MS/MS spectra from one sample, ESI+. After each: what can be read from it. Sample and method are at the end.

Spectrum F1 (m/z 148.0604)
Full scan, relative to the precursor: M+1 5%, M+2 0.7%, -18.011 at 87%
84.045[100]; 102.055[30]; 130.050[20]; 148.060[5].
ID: Putatively glutamic acid (C5H9NO4, [M+H]+): NC(CCC(=O)O)C(=O)O. tR 46 s. Collision energy 30.
Annotated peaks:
  84.045: C4H6NO+ (loss of CH2O2 + H2O)
  102.055: C4H8NO2+ (loss of CH2O2)
  130.050: C5H8NO3+ (loss of H2O)
  148.060: precursor

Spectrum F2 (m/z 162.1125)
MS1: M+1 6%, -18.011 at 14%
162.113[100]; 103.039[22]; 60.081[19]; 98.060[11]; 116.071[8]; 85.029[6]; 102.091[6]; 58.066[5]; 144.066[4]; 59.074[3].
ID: The ion is C7H16NO3+. tR 47 s. Collision energy 30.
Annotated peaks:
  58.066: C3H8N+ (loss of C4H8O3)
  60.081: C3H10N+ (loss of C4H6O3)
  85.029: C4H5O2+ (loss of C3H11NO)
  98.060: C5H8NO+ (loss of C2H8O2)
  102.091: C5H12NO+ (loss of C2H4O2)
  103.039: C4H7O3+ (loss of C3H9N)
  116.071: C5H10NO2+ (loss of C2H6O)
  162.113: precursor

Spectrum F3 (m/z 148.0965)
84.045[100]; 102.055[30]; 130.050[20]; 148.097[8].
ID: The ion is C6H14NO3+. tR 48 s. Collision energy 30.
Annotated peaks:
  84.045: C4H6NO+ (loss of C2H8O2)
  102.055: C4H8NO2+ (loss of C2H6O)
  148.097: precursor

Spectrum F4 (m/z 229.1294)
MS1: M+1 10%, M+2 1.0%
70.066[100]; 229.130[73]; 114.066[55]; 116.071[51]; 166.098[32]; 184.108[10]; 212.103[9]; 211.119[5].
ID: [M+H]+, C9H16N4O3, C1(=O)NC(NCCCC(N)C(=O)O)=NC1C, N(delta)-(5-Methyl-4-oxo-2-imidazolin-2-yl)ornithine [level 2] Ambiguous: Cc1[nH]c(NCCCC(N)C(=O)O)nc1O fits too. tR 48 s. Collision energy 30.
Annotated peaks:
  70.066: C4H8N+ (loss of C5H9N3O3)
  114.066: C4H8N3O+ (loss of C5H9NO2)
  116.071: C5H10NO2+ (loss of C4H7N3O)
  166.098: C8H12N3O+ (loss of CH5NO2)
  184.108: C8H14N3O2+ (loss of CH3NO)
  211.119: C9H15N4O2+ (loss of H2O)
  212.103: C9H14N3O3+ (loss of NH3)
  229.130: precursor

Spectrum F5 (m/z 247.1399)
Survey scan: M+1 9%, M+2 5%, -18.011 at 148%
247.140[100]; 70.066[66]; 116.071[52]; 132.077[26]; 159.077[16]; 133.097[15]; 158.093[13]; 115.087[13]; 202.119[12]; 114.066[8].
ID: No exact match. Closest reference: Targinine, CN=C(N)NCCCC(N)C(=O)O ([M+H]+ 189.1346), shifted by +58.0055 (+C2H2O2). That gives C9H18N4O4 ([M+H]+). Treat the relationship as a lead only. tR 48 s. Collision energy 30.
Annotated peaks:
  70.066: C4H8N+ (loss of C5H11N3O4)
  115.087: C5H11N2O+ (loss of C4H8N2O3)
  116.071: C5H10NO2+ (loss of C4H9N3O2)
  132.077: C4H10N3O2+ (loss of C5H9NO2)
  158.093: C6H12N3O2+ (loss of C3H7NO2)
  202.119: C8H16N3O3+ (loss of CH3NO)
  247.140: precursor

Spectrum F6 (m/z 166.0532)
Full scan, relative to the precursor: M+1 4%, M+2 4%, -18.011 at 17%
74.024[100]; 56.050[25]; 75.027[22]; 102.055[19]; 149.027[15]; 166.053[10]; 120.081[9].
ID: Putatively Methionine sulfoxide (C5H11NO3S, [M+H]+): C[S+]([O-])CCC(N)C(=O)O. tR 48 s. Collision energy 30.
Annotated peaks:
  56.050: C3H6N+ (loss of C2H6O3S)
  74.024: C2H4NO2+ (loss of C3H8OS)
  102.055: C4H8NO2+ (loss of CH4OS)
  149.027: C5H9O3S+ (loss of NH3)
  166.053: precursor

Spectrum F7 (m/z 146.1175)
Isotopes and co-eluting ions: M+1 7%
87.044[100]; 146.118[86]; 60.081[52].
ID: The ion is C7H16NO2+. tR 48 s. Collision energy 30.
Annotated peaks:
  60.081: C3H10N+ (loss of C4H6O2)
  87.044: C4H7O2+ (loss of C3H9N)
  146.118: precursor

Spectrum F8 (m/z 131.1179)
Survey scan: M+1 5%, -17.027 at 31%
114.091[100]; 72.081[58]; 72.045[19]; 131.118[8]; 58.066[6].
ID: Level 2: N-acetylputrescine | C6H14N2O | [M+H]+ | CC(=O)NCCCCN. tR 49 s. Collision energy 30.
Annotated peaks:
  72.045: C3H6NO+ (loss of C3H9N)
  72.081: C4H10N+ (loss of C2H5NO)
  114.091: C6H12NO+ (loss of NH3)
  131.118: precursor

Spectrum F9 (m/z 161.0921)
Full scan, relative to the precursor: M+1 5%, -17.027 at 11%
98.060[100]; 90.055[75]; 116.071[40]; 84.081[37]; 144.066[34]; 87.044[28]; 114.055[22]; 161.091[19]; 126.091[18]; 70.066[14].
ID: Ion C6H13N2O3+, likely [M+H]+ of C6H12N2O3; structure open. tR 49 s. Collision energy 30.
Annotated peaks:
  70.066: C4H8N+ (loss of C2H5NO3)
  84.081: C5H10N+ (loss of CH3NO3)
  87.044: C4H7O2+ (loss of C2H6N2O)
  90.055: C3H8NO2+ (loss of C3H5NO)
  98.060: C5H8NO+ (loss of CH5NO2)
  114.055: C5H8NO2+ (loss of CH5NO)
  116.071: C5H10NO2+ (loss of CH3NO)
  144.066: C6H10NO3+ (loss of NH3)
  161.091: precursor
Candidates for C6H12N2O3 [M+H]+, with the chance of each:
  alanyl-L-alanine, CC(N)C(=O)NC(C)C(=O)O, p=0.21
  beta-Ala-Ala, CC(NC(=O)CCN)C(=O)O, p=0.14
  not listed, p=0.65

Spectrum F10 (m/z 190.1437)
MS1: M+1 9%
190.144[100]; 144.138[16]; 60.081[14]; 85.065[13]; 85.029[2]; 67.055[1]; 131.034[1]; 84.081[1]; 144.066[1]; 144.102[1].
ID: The ion is C9H20NO3+. tR 50 s. Collision energy 30.
Annotated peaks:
  60.081: C3H10N+ (loss of C6H10O3)
  67.055: C5H7+ (loss of C4H13NO3)
  84.081: C5H10N+ (loss of C4H10O3)
  85.029: C4H5O2+ (loss of C5H15NO)
  85.065: C5H9O+ (loss of C4H11NO2)
  144.102: C7H14NO2+ (loss of C2H6O)
  144.138: C8H18NO+ (loss of CH2O2)
  190.144: precursor

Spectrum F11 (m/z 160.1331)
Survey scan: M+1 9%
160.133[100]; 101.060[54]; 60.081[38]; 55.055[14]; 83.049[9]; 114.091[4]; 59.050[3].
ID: The ion is C8H18NO2+. tR 51 s. Collision energy 30.
Annotated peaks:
  55.055: C4H7+ (loss of C4H11NO2)
  59.050: C3H7O+ (loss of C5H11NO)
  60.081: C3H10N+ (loss of C5H8O2)
  83.049: C5H7O+ (loss of C3H11NO)
  101.060: C5H9O2+ (loss of C3H9N)
  114.091: C6H12NO+ (loss of C2H6O)
  160.133: precursor

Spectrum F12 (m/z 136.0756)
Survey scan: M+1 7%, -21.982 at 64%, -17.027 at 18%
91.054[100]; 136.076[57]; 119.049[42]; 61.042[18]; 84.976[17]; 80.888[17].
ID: The ion is C8H10NO+. May be an in-source fragment. tR 52 s. Collision energy 30.
Annotated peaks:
  91.054: C7H7+ (loss of CH3NO)
  119.049: C8H7O+ (loss of NH3)
  136.076: precursor

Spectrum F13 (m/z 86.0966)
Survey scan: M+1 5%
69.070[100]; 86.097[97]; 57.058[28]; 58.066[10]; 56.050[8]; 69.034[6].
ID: The ion is C5H12N+. tR 52 s. Collision energy 30.
Annotated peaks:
  56.050: C3H6N+ (loss of C2H6)
  58.066: C3H8N+ (loss of C2H4)
  69.070: C5H9+ (loss of NH3)
  86.097: precursor

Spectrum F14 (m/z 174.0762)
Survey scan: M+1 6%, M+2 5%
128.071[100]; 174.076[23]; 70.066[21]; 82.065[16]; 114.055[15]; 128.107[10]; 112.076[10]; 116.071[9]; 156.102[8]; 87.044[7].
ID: Ion C7H12NO4+, likely [M+H]+ of C7H11NO4; structure open. tR 53 s. Collision energy 30.
Annotated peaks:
  70.066: C4H8N+ (loss of C3H4O4)
  82.065: C5H8N+ (loss of C2H4O4)
  87.044: C4H7O2+ (loss of C3H5NO2)
  112.076: C6H10NO+ (loss of CH2O3)
  114.055: C5H8NO2+ (loss of C2H4O2)
  116.071: C5H10NO2+ (loss of C2H2O2)
  128.071: C6H10NO2+ (loss of CH2O2)
  174.076: precursor
Candidates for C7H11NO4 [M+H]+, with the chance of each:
  2,6-Piperidinedicarboxylic acid, O=C(O)C1CCCC(C(=O)O)N1, p=0.14
  not listed, p=0.86

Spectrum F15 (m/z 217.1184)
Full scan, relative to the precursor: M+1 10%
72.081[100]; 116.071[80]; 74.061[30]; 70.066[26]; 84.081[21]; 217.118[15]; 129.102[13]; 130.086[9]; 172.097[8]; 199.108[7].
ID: Ion C9H17N2O4+, likely [M+H]+ of C9H16N2O4; structure open. tR 54 s. Collision energy 30.
Annotated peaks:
  70.066: C4H8N+ (loss of C5H9NO4)
  72.081: C4H10N+ (loss of C5H7NO4)
  74.061: C3H8NO+ (loss of C6H9NO3)
  84.081: C5H10N+ (loss of C4H7NO4)
  116.071: C5H10NO2+ (loss of C4H7NO2)
  129.102: C6H13N2O+ (loss of C3H4O3)
  130.086: C6H12NO2+ (loss of C3H5NO2)
  172.097: C8H14NO3+ (loss of CH3NO)
  199.108: C9H15N2O3+ (loss of H2O)
  217.118: precursor
Candidates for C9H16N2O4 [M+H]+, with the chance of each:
  H-thr-pro-oh, CC(O)C(N)C(=O)N1CCCC1C(=O)O, p=0.30
  not listed, p=0.70

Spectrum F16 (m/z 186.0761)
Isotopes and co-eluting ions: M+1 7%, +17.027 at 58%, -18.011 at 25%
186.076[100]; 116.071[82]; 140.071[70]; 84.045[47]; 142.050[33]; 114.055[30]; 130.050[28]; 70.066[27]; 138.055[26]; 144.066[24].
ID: The ion is C8H12NO4+. tR 55 s. Collision energy 30.
Annotated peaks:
  70.066: C4H8N+ (loss of C4H4O4)
  84.045: C4H6NO+ (loss of C4H6O3)
  114.055: C5H8NO2+ (loss of C3H4O2)
  116.071: C5H10NO2+ (loss of C3H2O2)
  130.050: C5H8NO3+ (loss of C3H4O)
  138.055: C7H8NO2+ (loss of CH4O2)
  140.071: C7H10NO2+ (loss of CH2O2)
  142.050: C6H8NO3+ (loss of C2H4O)
  144.066: C6H10NO3+ (loss of C2H2O)
  186.076: precursor
Candidates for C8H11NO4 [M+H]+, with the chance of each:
  1-(2-oxopropanoyl)pyrrolidine-2-carboxylic acid, CC(=O)C(=O)N1CCCC1C(=O)O, p=0.10
  not listed, p=0.90

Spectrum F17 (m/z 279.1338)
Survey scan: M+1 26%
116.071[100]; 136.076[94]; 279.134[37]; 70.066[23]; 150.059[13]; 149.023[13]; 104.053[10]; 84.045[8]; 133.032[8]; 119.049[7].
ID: Ion C14H19N2O4+, likely [M+H]+ of C14H18N2O4; structure open. Likely class: Carboxylic acids and derivatives. tR 55 s. Collision energy 30.
Annotated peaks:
  70.066: C4H8N+
  84.045: C4H6NO+ (loss of C10H13NO3)
  116.071: C5H10NO2+ (loss of C9H9NO2)
  119.049: C8H7O+ (loss of C6H12N2O3)
  136.076: C8H10NO+ (loss of C6H9NO3)
  149.023: C8H5O3+ (loss of C6H14N2O)
  279.134: precursor
Candidates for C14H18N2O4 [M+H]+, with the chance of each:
  tyrosyl-proline, NC(Cc1ccc(O)cc1)C(=O)N1CCCC1C(=O)O, p=0.30
  not listed, p=0.70

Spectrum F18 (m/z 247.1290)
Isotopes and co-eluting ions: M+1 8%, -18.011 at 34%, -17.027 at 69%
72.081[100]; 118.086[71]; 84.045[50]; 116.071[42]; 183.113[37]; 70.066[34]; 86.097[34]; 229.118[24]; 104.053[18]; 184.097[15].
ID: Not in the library, but it fragments like Pyroglutamylvaline (CC(C)C(NC(=O)C1CCC(=O)N1)C(=O)O) offset by +18.0106 = +H2O. Ion formula C10H19N2O5+. The scaffold is a hypothesis. tR 55 s. Collision energy 30.
Annotated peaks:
  70.066: C4H8N+ (loss of C6H11NO5)
  72.081: C4H10N+ (loss of C6H9NO5)
  84.045: C4H6NO+ (loss of C6H13NO4)
  86.097: C5H12N+ (loss of C5H7NO5)
  116.071: C5H10NO2+ (loss of C5H9NO3)
  118.086: C5H12NO2+ (loss of C5H7NO3)
  183.113: C9H15N2O2+ (loss of CH2O2 + H2O)
  229.118: C10H17N2O4+ (loss of H2O)

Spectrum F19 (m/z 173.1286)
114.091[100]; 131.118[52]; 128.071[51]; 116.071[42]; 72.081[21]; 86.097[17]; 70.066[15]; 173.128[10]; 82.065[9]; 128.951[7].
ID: Ion C8H17N2O2+, likely [M+H]+ of C8H16N2O2; structure open. Likely class: Carboxylic acids and derivatives. tR 55 s. Collision energy 30.
Annotated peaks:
  70.066: C4H8N+ (loss of C4H9NO2)
  72.081: C4H10N+ (loss of C4H7NO2)
  82.065: C5H8N+ (loss of C3H9NO2)
  86.097: C5H12N+ (loss of C3H5NO2)
  114.091: C6H12NO+ (loss of C2H5NO)
  116.071: C5H10NO2+ (loss of C3H7N)
  128.071: C6H10NO2+ (loss of C2H7N)
  131.118: C6H15N2O+ (loss of C2H2O)
  173.128: precursor

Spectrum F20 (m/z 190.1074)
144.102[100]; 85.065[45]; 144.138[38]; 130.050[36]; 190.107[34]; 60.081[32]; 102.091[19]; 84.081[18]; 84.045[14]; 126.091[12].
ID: The ion is C8H16NO4+. tR 56 s. Collision energy 30.
Annotated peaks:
  60.081: C3H10N+ (loss of C5H6O4)
  84.045: C4H6NO+ (loss of C4H10O3)
  84.081: C5H10N+ (loss of C3H6O4)
  85.065: C5H9O+ (loss of C3H7NO3)
  102.091: C5H12NO+ (loss of C3H4O3)
  126.091: C7H12NO+ (loss of CH2O2 + H2O)
  130.050: C5H8NO3+ (loss of C3H8O)
  144.102: C7H14NO2+ (loss of CH2O2)
  190.107: precursor

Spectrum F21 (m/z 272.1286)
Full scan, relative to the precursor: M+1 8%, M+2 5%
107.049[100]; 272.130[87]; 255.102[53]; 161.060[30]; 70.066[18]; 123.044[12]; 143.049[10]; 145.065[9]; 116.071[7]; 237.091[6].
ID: Level 3: C16H17NO3 | [M+H]+ | Higenamine or isomer | c12cc(O)c(O)cc1C(Cc1ccc(O)cc1)NCC2. tR 57 s. Collision energy 30.
Annotated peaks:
  107.049: C7H7O+ (loss of C9H11NO2)
  123.044: C7H7O2+ (loss of C9H11NO)
  143.049: C10H7O+ (loss of C6H11NO2)
  145.065: C10H9O+ (loss of C6H9NO2)
  161.060: C10H9O2+ (loss of C6H9NO)
  237.091: C16H13O2+ (loss of H2O + NH3)
  255.102: C16H15O3+ (loss of NH3)
  272.130: precursor

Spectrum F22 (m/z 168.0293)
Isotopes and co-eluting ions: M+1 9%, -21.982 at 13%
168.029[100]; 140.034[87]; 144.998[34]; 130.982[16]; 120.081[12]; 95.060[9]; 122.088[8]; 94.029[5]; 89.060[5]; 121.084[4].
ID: Ion C7H6NO4+, likely [M+H]+ of C7H5NO4; structure open. tR 60 s. Collision energy 30.
Annotated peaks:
  94.029: C5H4NO+ (loss of C2H2O3)
  140.034: C6H6NO3+ (loss of CO)
  168.029: precursor
Candidates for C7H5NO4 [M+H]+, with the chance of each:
  2,6-Pyridinedicarboxylic acid, O=C(O)c1cccc(C(=O)O)n1, p=0.34
  Lutidinic acid, O=C(O)c1ccnc(C(=O)O)c1, p=0.10
  6-formyl-4-oxo-1H-pyridine-2-carboxylic acid, O=Cc1cc(=O)cc(C(=O)O)[nH]1, p=0.05
  isocinchomeronic acid, O=C(O)c1ccc(C(=O)O)nc1, p=0.04
  6-formyl-5-hydroxypyridine-2-carboxylic acid, O=Cc1nc(C(=O)O)ccc1O, p=0.03
  not listed, p=0.44

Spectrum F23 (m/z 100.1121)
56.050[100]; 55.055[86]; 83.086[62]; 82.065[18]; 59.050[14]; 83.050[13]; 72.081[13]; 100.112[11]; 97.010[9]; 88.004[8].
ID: Ion C6H14N+, likely [M+H]+ of C6H13N; structure open. tR 62 s. Collision energy 30.
Annotated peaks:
  55.055: C4H7+ (loss of C2H7N)
  56.050: C3H6N+ (loss of C3H8)
  72.081: C4H10N+ (loss of C2H4)
  83.086: C6H11+ (loss of NH3)
  100.112: precursor
Candidates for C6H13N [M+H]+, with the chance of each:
  Cyclohexylamine, NC1CCCCC1, p=0.43
  not listed, p=0.57

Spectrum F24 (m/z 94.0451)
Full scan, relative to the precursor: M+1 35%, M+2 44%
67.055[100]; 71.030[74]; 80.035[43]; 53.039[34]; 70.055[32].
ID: Not annotated. tR 66 s. Collision energy 30.

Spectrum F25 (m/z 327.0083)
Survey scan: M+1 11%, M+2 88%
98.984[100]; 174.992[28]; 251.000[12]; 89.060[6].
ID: Best ion formula, uncertain: C9H19Cl3O4P+. tR 70 s. Collision energy 30.
Candidates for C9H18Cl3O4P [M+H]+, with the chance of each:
  Tris(2-chloropropyl) phosphate, CC(Cl)COP(=O)(OCC(C)Cl)OCC(C)Cl, p=0.19
  Tris(1-chloro-2-propyl)phosphate, CC(CCl)OP(=O)(OC(C)CCl)OC(C)CCl, p=0.17
  bis(1-chloropropan-2-yl) 2-chloropropyl phosphate, CC(Cl)COP(=O)(OC(C)CCl)OC(C)CCl, p=0.06
  1-chloropropan-2-yl bis(2-chloropropyl) phosphate, CC(Cl)COP(=O)(OCC(C)Cl)OC(C)CCl, p=0.04
  Tris(3-chloropropyl) phosphate, O=P(OCCCCl)(OCCCCl)OCCCCl, p=0.04
  not listed, p=0.50

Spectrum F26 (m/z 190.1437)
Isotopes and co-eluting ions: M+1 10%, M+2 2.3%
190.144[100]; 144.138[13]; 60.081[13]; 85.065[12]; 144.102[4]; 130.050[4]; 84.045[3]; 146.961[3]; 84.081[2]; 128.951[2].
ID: The ion is C9H20NO3+. tR 73 s. Collision energy 30.
Annotated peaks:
  60.081: C3H10N+ (loss of C6H10O3)
  84.045: C4H6NO+ (loss of C5H14O2)
  84.081: C5H10N+ (loss of C4H10O3)
  85.065: C5H9O+ (loss of C4H11NO2)
  144.102: C7H14NO2+ (loss of C2H6O)
  144.138: C8H18NO+ (loss of CH2O2)
  190.144: precursor
Candidates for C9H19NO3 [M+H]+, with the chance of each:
  C[N+](C)(C)C(CCCCO)C(=O)[O-] (in silico), p=0.12
  not listed, p=0.88

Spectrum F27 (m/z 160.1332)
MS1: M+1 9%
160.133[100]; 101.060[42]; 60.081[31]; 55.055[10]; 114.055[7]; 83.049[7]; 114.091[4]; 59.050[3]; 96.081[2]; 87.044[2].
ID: The ion is C8H18NO2+. tR 76 s. Collision energy 30.
Annotated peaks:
  55.055: C4H7+ (loss of C4H11NO2)
  59.050: C3H7O+ (loss of C5H11NO)
  60.081: C3H10N+ (loss of C5H8O2)
  83.049: C5H7O+ (loss of C3H11NO)
  87.044: C4H7O2+ (loss of C4H11N)
  96.081: C6H10N+ (loss of C2H8O2)
  101.060: C5H9O2+ (loss of C3H9N)
  114.091: C6H12NO+ (loss of C2H6O)
  160.133: precursor

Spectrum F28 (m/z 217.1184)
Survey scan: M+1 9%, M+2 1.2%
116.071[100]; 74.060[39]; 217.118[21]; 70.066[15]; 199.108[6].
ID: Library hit: H-thr-pro-oh; C9H16N2O4; [M+H]+; CC(O)C(N)C(=O)N1CCCC1C(=O)O. tR 77 s. Collision energy 30.
Annotated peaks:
  70.066: C4H8N+ pyrrolinium (proline/pyrrolidine immonium)
  74.060: C3H8NO+ (loss of C6H9NO3)
  116.071: C5H10NO2+ (loss of C4H7NO2)
  199.108: C9H15N2O3+ (loss of H2O)
  217.118: precursor

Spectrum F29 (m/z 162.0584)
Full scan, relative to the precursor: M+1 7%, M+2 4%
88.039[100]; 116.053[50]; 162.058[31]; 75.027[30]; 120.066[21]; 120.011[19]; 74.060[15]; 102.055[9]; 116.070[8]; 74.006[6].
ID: Ion C6H12NO2S+, likely [M+H]+ of C6H11NO2S; structure open. tR 77 s. Collision energy 30.
Annotated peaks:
  74.006: C2H4NS+ (loss of C4H8O2)
  74.060: C3H8NO+ (loss of C3H4OS)
  75.027: C3H7S+ (loss of C3H5NO2)
  88.039: C3H6NO2+ (loss of C3H6S)
  102.055: C4H8NO2+ (loss of C2H4S)
  116.053: C5H10NS+ (loss of CH2O2)
  116.070: C5H10NO2+ (loss of CH2S)
  120.011: C3H6NO2S+ (loss of C3H6)
  162.058: precursor
Candidates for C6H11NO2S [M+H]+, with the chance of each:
  S-allyl-L-cysteine, C=CCSCC(N)C(=O)O, p=0.30
  5-methylthiomorpholine-3-carboxylic acid, CC1CSCC(C(=O)O)N1, p=0.09
  CC1(C)NC(C(=O)O)CS1, p=0.05
  6-methylthiomorpholine-3-carboxylic acid, CC1CNC(C(=O)O)CS1, p=0.03
  not listed, p=0.53

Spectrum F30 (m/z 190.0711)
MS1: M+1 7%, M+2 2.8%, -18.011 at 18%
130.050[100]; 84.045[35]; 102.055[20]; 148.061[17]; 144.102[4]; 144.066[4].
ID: N-acetyl-dl-glutamic acid, C7H11NO5, [M+H]+, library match (level 2). SMILES CC(=O)NC(CCC(=O)O)C(=O)O. tR 78 s. Collision energy 30.
Annotated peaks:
  84.045: C4H6NO+ (loss of C3H6O4)
  102.055: C4H8NO2+ (loss of C3H4O3)
  130.050: C5H8NO3+ (loss of C2H4O2)
  144.066: C6H10NO3+ (loss of CH2O2)
  148.061: C5H10NO4+ (loss of C2H2O)

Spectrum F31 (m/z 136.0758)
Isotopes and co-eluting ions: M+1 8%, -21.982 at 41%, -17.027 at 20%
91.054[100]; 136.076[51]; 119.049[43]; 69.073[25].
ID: The ion is C8H10NO+. May be an in-source fragment. tR 79 s. Collision energy 30.
Annotated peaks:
  91.054: C7H7+ (loss of CH3NO)
  119.049: C8H7O+ (loss of NH3)
  136.076: precursor

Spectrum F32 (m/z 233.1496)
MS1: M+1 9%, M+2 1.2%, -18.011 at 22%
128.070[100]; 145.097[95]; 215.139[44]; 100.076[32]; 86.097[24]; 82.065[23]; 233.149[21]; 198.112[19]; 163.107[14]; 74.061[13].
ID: The ion is C10H21N2O4+. tR 79 s. Collision energy 30.
Annotated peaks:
  74.061: C3H8NO+ (loss of C7H13NO3)
  82.065: C5H8N+ (loss of C5H13NO4)
  86.097: C5H12N+ (loss of C5H9NO4)
  100.076: C5H10NO+ (loss of C5H11NO3)
  128.070: C6H10NO2+ (loss of C4H11NO2)
  145.097: C6H13N2O2+ (loss of C4H8O2)
  163.107: C6H15N2O3+ (loss of C4H6O)
  198.112: C10H16NO3+ (loss of H2O + NH3)
  215.139: C10H19N2O3+ (loss of H2O)
  233.149: precursor

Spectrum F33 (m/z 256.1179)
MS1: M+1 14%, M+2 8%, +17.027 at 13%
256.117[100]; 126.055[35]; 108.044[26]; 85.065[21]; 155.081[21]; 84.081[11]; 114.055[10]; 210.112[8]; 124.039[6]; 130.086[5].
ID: The ion is C12H18NO5+. tR 80 s. Collision energy 30.
Annotated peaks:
  84.081: C5H10N+ (loss of C7H8O5)
  85.065: C5H9O+ (loss of C7H9NO4)
  108.044: C6H6NO+ (loss of C6H12O4)
  114.055: C5H8NO2+ (loss of C7H10O3)
  124.039: C6H6NO2+ (loss of C6H12O3)
  126.055: C6H8NO2+ (loss of C6H10O3)
  130.086: C6H12NO2+ (loss of C6H6O3)
  210.112: C11H16NO3+ (loss of CH2O2)
  256.117: precursor

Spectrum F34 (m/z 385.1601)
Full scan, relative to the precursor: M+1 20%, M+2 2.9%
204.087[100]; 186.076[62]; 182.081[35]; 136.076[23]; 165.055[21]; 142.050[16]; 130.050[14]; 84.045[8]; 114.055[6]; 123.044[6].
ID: Ion C17H25N2O8+, likely [M+H]+ of C17H24N2O8; structure open. Likely class: Carboxylic acids and derivatives. tR 81 s. Collision energy 30.
Annotated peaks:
  84.045: C4H6NO+
  114.055: C5H8NO2+
  123.044: C7H7O2+
  130.050: C5H8NO3+
  136.076: C8H10NO+
  142.050: C6H8NO3+
  165.055: C9H9O3+
  182.081: C9H12NO3+
  186.076: C8H12NO4+ (loss of C9H13NO4)
  204.087: C8H14NO5+ (loss of C9H11NO3)
Candidates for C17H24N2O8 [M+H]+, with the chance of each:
  O=C(CCC(NCC(O)CO)C(=O)O)NC(Cc1ccc(O)cc1)C(=O)O (in silico), p=0.22
  not listed, p=0.78

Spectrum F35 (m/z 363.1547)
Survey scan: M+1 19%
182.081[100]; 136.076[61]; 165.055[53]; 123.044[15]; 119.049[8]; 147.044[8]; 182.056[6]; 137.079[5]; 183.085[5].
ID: The ion is C18H23N2O6+. tR 81 s. Collision energy 30.
Annotated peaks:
  119.049: C8H7O+
  123.044: C7H7O2+
  136.076: C8H10NO+
  147.044: C9H7O2+
  165.055: C9H9O3+ (loss of C9H14N2O3)
  182.081: C9H12NO3+ (loss of C9H11NO3)

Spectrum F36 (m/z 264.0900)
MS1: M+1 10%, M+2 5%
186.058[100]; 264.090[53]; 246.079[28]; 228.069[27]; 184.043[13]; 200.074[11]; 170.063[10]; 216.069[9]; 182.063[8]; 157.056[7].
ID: Ion C10H18NO5S+, likely [M+H]+ of C10H17NO5S; structure open. tR 82 s. Collision energy 30.
Annotated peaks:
  170.063: C8H12NOS+ (loss of C2H6O4)
  182.063: C9H12NOS+ (loss of CH6O4)
  184.043: C8H10NO2S+ (loss of C2H8O3)
  186.058: C8H12NO2S+ (loss of C2H6O3)
  200.074: C9H14NO2S+ (loss of CH2O2 + H2O)
  216.069: C9H14NO3S+ (loss of CH4O2)
  228.069: C10H14NO3S+ (loss of 2 H2O)
  246.079: C10H16NO4S+ (loss of H2O)
  264.090: precursor

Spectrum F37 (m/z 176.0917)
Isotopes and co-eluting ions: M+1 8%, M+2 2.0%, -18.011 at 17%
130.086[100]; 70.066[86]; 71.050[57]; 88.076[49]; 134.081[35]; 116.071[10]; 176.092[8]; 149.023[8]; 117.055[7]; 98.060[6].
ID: The ion is C7H14NO4+. tR 83 s. Collision energy 30.
Annotated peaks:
  70.066: C4H8N+ (loss of C3H6O4)
  71.050: C4H7O+ (loss of C3H7NO3)
  88.076: C4H10NO+ (loss of C3H4O3)
  98.060: C5H8NO+ (loss of C2H6O3)
  116.071: C5H10NO2+ (loss of C2H4O2)
  117.055: C5H9O3+ (loss of C2H5NO)
  130.086: C6H12NO2+ (loss of CH2O2)
  134.081: C5H12NO3+ (loss of C2H2O)
  176.092: precursor

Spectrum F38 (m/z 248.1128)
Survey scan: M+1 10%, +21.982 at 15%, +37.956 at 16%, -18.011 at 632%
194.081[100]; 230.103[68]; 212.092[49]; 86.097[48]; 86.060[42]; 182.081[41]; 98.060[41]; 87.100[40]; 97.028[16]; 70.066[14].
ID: Ion C10H18NO6+, likely [M+H]+ of C10H17NO6; structure open. tR 83 s. Collision energy 30.
Annotated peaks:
  70.066: C4H8N+ (loss of C6H10O6)
  86.060: C4H8NO+ (loss of C6H10O5)
  86.097: C5H12N+ (loss of C5H6O6)
  97.028: C5H5O2+ (loss of C5H13NO4)
  98.060: C5H8NO+ (loss of C5H10O5)
  182.081: C9H12NO3+ (loss of CH6O3)
  194.081: C10H12NO3+ (loss of 3 H2O)
  212.092: C10H14NO4+ (loss of 2 H2O)
  230.103: C10H16NO5+ (loss of H2O)
Candidates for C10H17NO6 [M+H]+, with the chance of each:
  1-[(2,3,4,5-tetrahydroxyoxan-2-yl)methyl]pyrrolidin-2-one, O=C1CCCN1CC1(O)OCC(O)C(O)C1O, p=0.24
  O=C1CCCN1CC1(O)OC(CO)C(O)C1O (in silico), p=0.09
  not listed, p=0.67

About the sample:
Instrument: Thermo Scientific Q Exactive Plus
